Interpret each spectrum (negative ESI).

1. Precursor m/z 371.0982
[59.012,16]
[71.013,19]
[72.992,7]
[75.007,22]
[85.028,22]
[87.007,8]
[89.023,5]
[95.013,5]
[99.008,10]
[113.023,22]
[117.018,3]
[121.028,100]
[231.051,7] "C9H11O7-"
[249.061,61] "C9H13O8-"
[250.065,3]
[371.098,41] "precursor"
Which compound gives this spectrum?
[M-H]-, C16H20O10, O=C(OCC(O)COC1OC(C(=O)O)C(O)C(O)C1O)c1ccccc1, 6-(3-benzoyloxy-2-hydroxypropoxy)-3,4,5-trihydroxyoxane-2-carboxylic acid [level 2] Isomers are not excluded. Collision energy 27.5.

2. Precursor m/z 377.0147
[132.021,4]
[160.015,7]
[187.003,5]
[188.011,39]
[201.018,4]
[201.990,8]
[202.998,4]
[203.034,10]
[205.050,6]
[212.982,4]
[229.985,10]
[230.993,9]
[245.009,5]
[257.981,6]
[273.004,5]
[275.020,21] "C13H7O7-"
[287.019,11]
[290.007,7]
[301.970,6]
[344.988,9]
[349.020,21] "C15H9O10-"
[377.015,100] "precursor"
Which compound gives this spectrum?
Ion C16H9O11-, likely [M-H]- of C16H10O11; structure open. Confidence 0.98. Collision energy 27.5.

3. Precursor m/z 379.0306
[132.021,12]
[143.013,11]
[148.016,13]
[159.008,14]
[160.016,17]
[187.003,11]
[188.011,14]
[204.006,24]
[205.013,19]
[214.998,26]
[216.006,26]
[232.001,18]
[242.993,21]
[244.001,12]
[263.019,11] "C12H7O7-"
[264.027,17] "C12H8O7-•"
[270.989,15]
[275.020,14] "C13H7O7-"
[303.014,100]
[304.018,11]
[347.004,67]
[379.030,67] "precursor"
Best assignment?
Ion formula C16H11O11-; adduct and structure open. Confidence 1.00. Collision energy 27.5.

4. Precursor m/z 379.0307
[172.016,7]
[187.003,8]
[188.011,13]
[214.998,11]
[216.006,56]
[217.013,20]
[218.993,7]
[232.001,23]
[242.993,7]
[244.001,37]
[245.007,7]
[259.024,11] "C13H7O6-"
[259.996,24]
[270.988,15]
[275.020,19] "C13H7O7-"
[276.026,7]
[287.991,66]
[303.014,10]
[307.046,20] "C14H11O8-"
[335.041,7] "C15H11O9-"
[347.005,18]
[379.030,100] "precursor"
Which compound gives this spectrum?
Ion C16H11O11-, likely [M-H]- of C16H12O11; structure open. Confidence 0.99. Collision energy 27.5.
Possible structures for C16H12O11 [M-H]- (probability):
0.10 COC(=O)Cc1c2c3c(c(O)c(O)c(O)c3oc1=O)C(=O)OC2C(=O)OC (in silico)
0.06 COC(=O)C(O)c1c2c3c(cc(O)c(O)c3oc1=O)C(=O)OC2C(=O)OC (in silico)
0.05 COC(=O)Cc1c2c3c(cc(O)c(O)c3oc1=O)C(=O)OC2(O)C(=O)OC (in silico)
0.79 not listed

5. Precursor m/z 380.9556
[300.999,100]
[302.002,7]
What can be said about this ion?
Ion C14H5O11S-, likely [M-H]- of C14H6O11S; structure open. Confidence 0.99. Collision energy 27.5.

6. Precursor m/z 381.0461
[111.008,31] "C5H3O3-"
[145.028,25]
[151.003,24]
[153.018,32] "C7H5O4-"
[161.024,32] "C9H5O3-"
[171.029,71] "C7H7O5-"
[173.024,26]
[181.013,41]
[183.029,100] "C8H7O5-"
[189.019,34]
[190.026,23]
[201.018,36]
[217.014,38]
[229.014,34]
[233.045,26] "C12H9O5-"
[245.010,46]
[249.040,37] "C12H9O6-"
[261.040,53] "C13H9O6-"
[273.004,54]
[277.036,24] "C13H9O7-"
[305.030,98] "C14H9O8-"
[337.057,49] "C15H13O9-"
Best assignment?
Ion C16H13O11-, likely [M-H]- of C16H14O11; structure open. Confidence 0.99. Collision energy 27.5.

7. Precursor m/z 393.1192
[187.076,6] "C12H11O2-"
[189.055,4] "C11H9O3-"
[231.066,100] "C13H11O4-"
[232.069,7]
Annotation?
Ion C19H21O9-, likely [M-H]- of C19H22O9; structure open. Confidence 0.97. Collision energy 27.5.

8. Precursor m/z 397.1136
[93.033,4]
[121.028,12]
[147.044,6]
[149.023,74]
[155.034,3]
[164.047,57] "C7H6N3O2-"
[165.050,4]
[173.045,6] "C8H10FOS-"
[179.070,5]
[191.055,5] "C8H12FO2S-"
[223.061,100] "C12H12FOS-"
[224.064,7]
[397.114,5] "precursor"
Identity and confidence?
Ion C20H18FN4O2S-; neutral C20H19FN4O2S, RDBE 13; structure open. Collision energy 27.5.

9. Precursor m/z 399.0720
[221.008,5]
[274.012,26]
[299.020,4]
[309.077,3]
[337.071,4] "C19H13O6-"
[355.082,100] "C19H15O7-"
[356.086,12]
[399.071,9] "precursor"
Annotation?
Ion C20H15O9-, likely [M-H]- of C20H16O9; structure open. Confidence 0.99. Collision energy 27.5.

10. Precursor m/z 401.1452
[59.013,9]
[71.012,5]
[83.013,2]
[85.028,2]
[95.013,2] "C3HN3O-•"
[101.023,5]
[107.013,3] "C4HN3O-•"
[111.008,3] "C3HN3O2-•"
[113.023,2] "C3H3N3O2-•"
[123.008,17] "C4HN3O2-•"
[125.023,15] "C4H3N3O2-•"
[136.987,2]
[139.003,6] "C7H4FS-"
[140.011,4] "C7H5FS-•"
[141.018,3] "C7H6FS-"
[151.003,12] "C8H4FS-"
[168.005,5] "C8H5FOS-•"
[169.013,17] "C8H6FOS-"
[283.061,3] "C17H12FOS-"
[311.056,5] "C18H12FO2S-"
[341.066,5]
[401.145,100] "precursor"
Best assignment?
Ion C20H22FN4O2S-; neutral C20H23FN4O2S, RDBE 11; structure open. Collision energy 27.5.

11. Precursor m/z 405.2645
[59.012,3]
[135.080,1]
[137.096,1]
[213.149,2] "C12H21O3-"
[231.174,1]
[239.165,3] "C14H23O3-"
[241.181,1] "C14H25O3-"
[275.165,1] "C17H23O3-"
[315.269,3] "C22H35O-"
[323.221,2]
[325.253,4]
[326.259,1]
[333.280,1] "C22H37O2-"
[341.248,3] "C23H33O2-"
[343.264,4] "C23H35O2-"
[359.259,3] "C23H35O3-"
[361.274,3] "C23H37O3-"
[369.243,4] "C24H33O3-"
[377.271,1] "C23H37O4-"
[387.254,11] "C24H35O4-"
[388.256,1]
[405.264,100] "precursor"
Best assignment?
Ion formula C24H37O5-; adduct and structure open. Likely class: Steroids and steroid derivatives. Confidence 1.00. Collision energy 27.5.

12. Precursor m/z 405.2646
[59.012,4]
[71.012,1]
[83.049,2]
[109.065,1]
[213.149,1]
[239.165,2] "C14H23O3-"
[241.181,3] "C14H25O3-"
[253.180,1] "C15H25O3-"
[267.197,1] "C16H27O3-"
[315.268,2]
[317.285,1] "C22H37O-"
[325.254,3] "C23H33O-"
[333.281,2] "C22H37O2-"
[341.249,2] "C23H33O2-"
[343.264,5] "C23H35O2-"
[351.232,1] "C24H31O2-"
[359.259,2] "C23H35O3-"
[361.274,5] "C23H37O3-"
[369.245,4] "C24H33O3-"
[387.254,12] "C24H35O4-"
[388.256,1]
[405.264,100] "precursor"
Best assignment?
Ion formula C24H37O5-; adduct and structure open. Likely class: Steroids and steroid derivatives. Confidence 1.00. Collision energy 27.5.

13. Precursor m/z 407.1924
[59.013,19]
[71.013,5]
[101.023,4]
[113.023,4]
[165.128,3]
[183.138,21] "C11H19O2-"
[185.118,74] "C10H17O3-"
[186.121,4]
[227.129,9] "C12H19O4-"
[245.139,100] "C12H21O5-"
[246.143,6]
[251.129,3]
[287.151,4]
[407.188,5] "precursor"
Annotation?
Ion C18H31O10-, likely [M-H]- of C18H32O10; structure open. Likely class: Fatty Acyls. Confidence 0.99. Collision energy 27.5.

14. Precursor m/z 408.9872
[270.988,41]
[298.983,58]
[299.987,4]
[314.007,77]
[315.009,5]
[329.030,100] "C16H9O8-"
[330.034,7]
[408.985,6] "precursor"
Best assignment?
Ion C16H9O11S-, likely [M-H]- of C16H10O11S; structure open. Confidence 0.98. Collision energy 27.5.

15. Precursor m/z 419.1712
[124.016,9]
[139.039,8]
[151.003,5]
[221.081,7] "C12H13O4-"
[269.045,5]
[281.045,4]
[301.073,6]
[312.064,5]
[313.072,18]
[327.086,16]
[329.066,12]
[343.082,12]
[344.090,21] "C18H16O7-•"
[358.106,54] "C19H18O7-•"
[359.113,92] "C19H19O7-"
[360.117,9]
[373.129,76] "C20H21O7-"
[374.132,9]
[389.124,21] "C20H21O8-"
[404.148,72] "C21H24O8-•"
[405.149,7]
[419.171,100] "precursor"
Which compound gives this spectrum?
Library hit: Lyoniresinol; C22H28O8; [M-H]-; COc1cc(C2c3c(cc(OC)c(O)c3OC)CC(CO)C2CO)cc(OC)c1O. Belongs to Lignans, neolignans and related compounds / Aryltetralin lignans. Collision energy 27.5.

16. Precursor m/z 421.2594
[59.013,12]
[95.049,5]
[97.065,5]
[109.065,5] "C7H9O-"
[123.044,5] "C7H7O2-"
[153.128,5] "C10H17O-"
[185.117,16]
[191.144,6] "C13H19O-"
[207.138,23] "C13H19O2-"
[213.150,5] "C12H21O3-"
[235.134,77] "C14H19O3-"
[236.137,8]
[253.144,13] "C14H21O4-"
[341.249,12] "C23H33O2-"
[359.259,12] "C23H35O3-"
[367.228,6] "C24H31O3-"
[375.252,6]
[385.239,27] "C24H33O4-"
[393.265,5] "C23H37O5-"
[403.249,100] "C24H35O5-"
[404.253,13]
[421.259,88] "precursor"
Best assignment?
Ion formula C24H37O6-; adduct and structure open. Confidence 1.00. Collision energy 27.5.

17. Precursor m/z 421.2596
[59.012,5]
[80.964,3]
[83.049,7]
[97.065,3]
[111.080,3]
[125.096,10]
[171.102,23] "C9H15O3-"
[187.148,3] "C14H19-"
[205.159,4] "C14H21O-"
[209.118,3] "C12H17O3-"
[211.133,5]
[215.143,4] "C15H19O-"
[221.154,3] "C14H21O2-"
[231.139,3] "C15H19O2-"
[233.154,30] "C15H21O2-"
[234.158,2]
[249.149,12] "C15H21O3-"
[377.269,3] "C23H37O4-"
[385.238,5] "C24H33O4-"
[403.249,56] "C24H35O5-"
[404.251,8]
[421.259,100] "precursor"
Best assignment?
Ion formula C24H37O6-; adduct and structure open. Confidence 1.00. Collision energy 27.5.

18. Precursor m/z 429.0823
[59.013,9]
[71.012,3]
[107.012,2]
[125.023,10]
[169.013,16] "C7H5O5-"
[227.035,3] "C13H7O4-"
[255.030,4]
[269.009,6]
[283.025,3]
[285.005,2]
[295.025,2]
[297.004,2]
[297.040,3] "C16H9O6-"
[323.991,4]
[325.035,8] "C17H9O7-"
[325.072,2] "C18H13O6-"
[327.014,4]
[353.030,12]
[369.061,8] "C19H13O8-"
[397.056,45] "C20H13O9-"
[398.056,5]
[429.083,100] "precursor"
What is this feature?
Ion formula C21H17O10-; adduct and structure open. Confidence 1.00. Collision energy 27.5.

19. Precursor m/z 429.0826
[59.013,4]
[169.014,3] "C7H5O5-"
[227.034,4] "C13H7O4-"
[255.029,5]
[269.009,5]
[283.025,3]
[284.032,3]
[285.040,2] "C15H9O6-"
[297.004,2]
[297.040,3] "C16H9O6-"
[298.010,2]
[311.019,4]
[323.992,4]
[324.998,2]
[325.035,11] "C17H9O7-"
[327.015,4]
[353.030,17]
[353.068,2] "C19H13O7-"
[369.062,7] "C19H13O8-"
[397.056,44] "C20H13O9-"
[398.059,5]
[429.082,100] "precursor"
Identity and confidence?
Ion formula C21H17O10-; adduct and structure open. Confidence 1.00. Collision energy 27.5.

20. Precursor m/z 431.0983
[59.013,12]
[153.018,8]
[181.013,12] "C8H5O5-"
[205.086,9] "C12H13O3-"
[209.117,7]
[221.009,7]
[242.022,7]
[258.016,7]
[274.012,39]
[284.032,7]
[285.041,7] "C15H9O6-"
[299.020,13]
[300.027,8]
[311.091,6]
[325.035,6] "C17H9O7-"
[337.073,7] "C19H13O6-"
[355.082,85] "C19H15O7-"
[356.086,11]
[387.109,73] "C20H19O8-"
[388.112,10]
[399.072,22] "C20H15O9-"
[431.099,100] "precursor"
Best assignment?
Ion C21H19O10-, likely [M-H]- of C21H20O10; structure open. Confidence 0.99. Collision energy 27.5.

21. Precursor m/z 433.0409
[133.029,14] "C8H5O2-"
[135.044,11]
[145.029,27] "C9H5O2-"
[147.044,10]
[161.024,61] "C9H5O3-"
[163.039,16]
[173.024,16]
[175.039,20]
[177.019,18] "C9H5O4-"
[189.018,39]
[191.034,51] "C10H7O4-"
[205.013,12]
[207.029,20] "C10H7O5-"
[217.013,31]
[219.029,22] "C11H7O5-"
[233.009,13]
[235.024,17] "C11H7O6-"
[245.009,28]
[261.004,67]
[263.019,100] "C12H7O7-"
[288.999,61]
[433.041,58] "precursor"
What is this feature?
Ion C19H13O12-, likely [M-H]- of C19H14O12; structure open. Confidence 0.98. Collision energy 27.5.

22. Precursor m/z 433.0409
[133.029,7] "C8H5O2-"
[145.029,10]
[161.024,24] "C9H5O3-"
[163.039,11]
[173.024,11]
[175.039,10] "C10H7O3-"
[177.019,9] "C9H5O4-"
[182.975,12]
[189.019,23]
[191.035,30] "C10H7O4-"
[205.014,5]
[207.029,15] "C10H7O5-"
[217.013,19]
[219.030,15] "C11H7O5-"
[233.008,8]
[235.024,22] "C11H7O6-"
[245.009,29]
[261.004,42]
[263.020,100] "C12H7O7-"
[288.999,74]
[307.009,5] "C13H7O9-"
[433.040,50] "precursor"
Identity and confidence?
Ion C19H13O12-, likely [M-H]- of C19H14O12; structure open. Confidence 0.98. Collision energy 27.5.

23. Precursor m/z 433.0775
[65.002,5]
[83.013,4]
[107.013,11]
[121.028,10]
[151.003,52]
[178.998,24]
[301.035,100] "C15H9O7-"
[302.038,7]
[433.077,14] "precursor"
Best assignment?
Ion C20H17O11-, likely [M-H]- of C20H18O11; structure open. Likely class: Flavonoids. Confidence 0.99. Collision energy 27.5.
Possible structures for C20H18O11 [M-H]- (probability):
0.29 O=c1c(O)c(-c2ccc(O)c(OC3OC(CO)C(O)C3O)c2)oc2cc(O)cc(O)c12
0.17 O=c1c(O)c(-c2ccc(O)c(O)c2)oc2cc(OC3OC(CO)C(O)C3O)cc(O)c12
0.09 O=c1c(O)c(-c2ccc(OC3OC(CO)C(O)C3O)c(O)c2)oc2cc(O)cc(O)c12
0.06 avicularin, O=c1c(OC2OC(CO)C(O)C2O)c(-c2ccc(O)c(O)c2)oc2cc(O)cc(O)c12
0.05 Quercetin 7-xyloside, O=c1c(O)c(-c2ccc(O)c(O)c2)oc2cc(OC3OCC(O)C(O)C3O)cc(O)c12
0.34 not listed

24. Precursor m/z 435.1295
[81.033,10]
[93.033,5]
[95.049,10]
[97.028,5]
[99.044,4]
[119.049,7]
[123.044,15]
[125.023,22]
[137.060,12] "C8H9O2-"
[151.003,4]
[151.039,6] "C8H7O3-"
[165.055,7] "C9H9O3-"
[167.034,47] "C8H7O4-"
[179.034,8] "C9H7O4-"
[189.055,4] "C11H9O3-"
[197.045,4] "C9H9O5-"
[209.045,15] "C10H9O5-"
[273.076,8] "C15H13O5- from *c1c(O)cc(O)c(C(=O)CCc2ccc(O)cc2)c1O"
[315.087,100] "C17H15O6-"
[316.091,8]
[345.098,25] "C18H17O7-"
[435.135,5]
What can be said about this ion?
C21H24O10, seen as [M-H]-. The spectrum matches Nothofagin, OCC1OC(c2c(O)cc(O)c(C(=O)CCc3ccc(O)cc3)c2O)C(O)C(O)C1O (MSI level 2). Isomers are not excluded. Collision energy 27.5.

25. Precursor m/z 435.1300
[59.012,9]
[71.012,4]
[81.033,11]
[83.012,5]
[93.033,8]
[119.049,14]
[123.008,4]
[123.044,32]
[125.023,26]
[151.003,6]
[167.034,82] "C8H7O4-"
[169.013,9]
[179.034,9] "C9H7O4-"
[273.077,100] "C15H13O5-"
[274.080,7]
[435.127,28] "precursor"
Identity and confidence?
Neutral formula C21H24O10 ([M-H]-); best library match Phloridzin, SMILES O=C(CCc1ccc(O)cc1)c1c(O)cc(O)cc1OC1OC(CO)C(O)C(O)C1O. Regioisomers cannot be ruled out by MS2. Class: Phenylpropanoids and polyketides > Flavonoids. Collision energy 27.5.
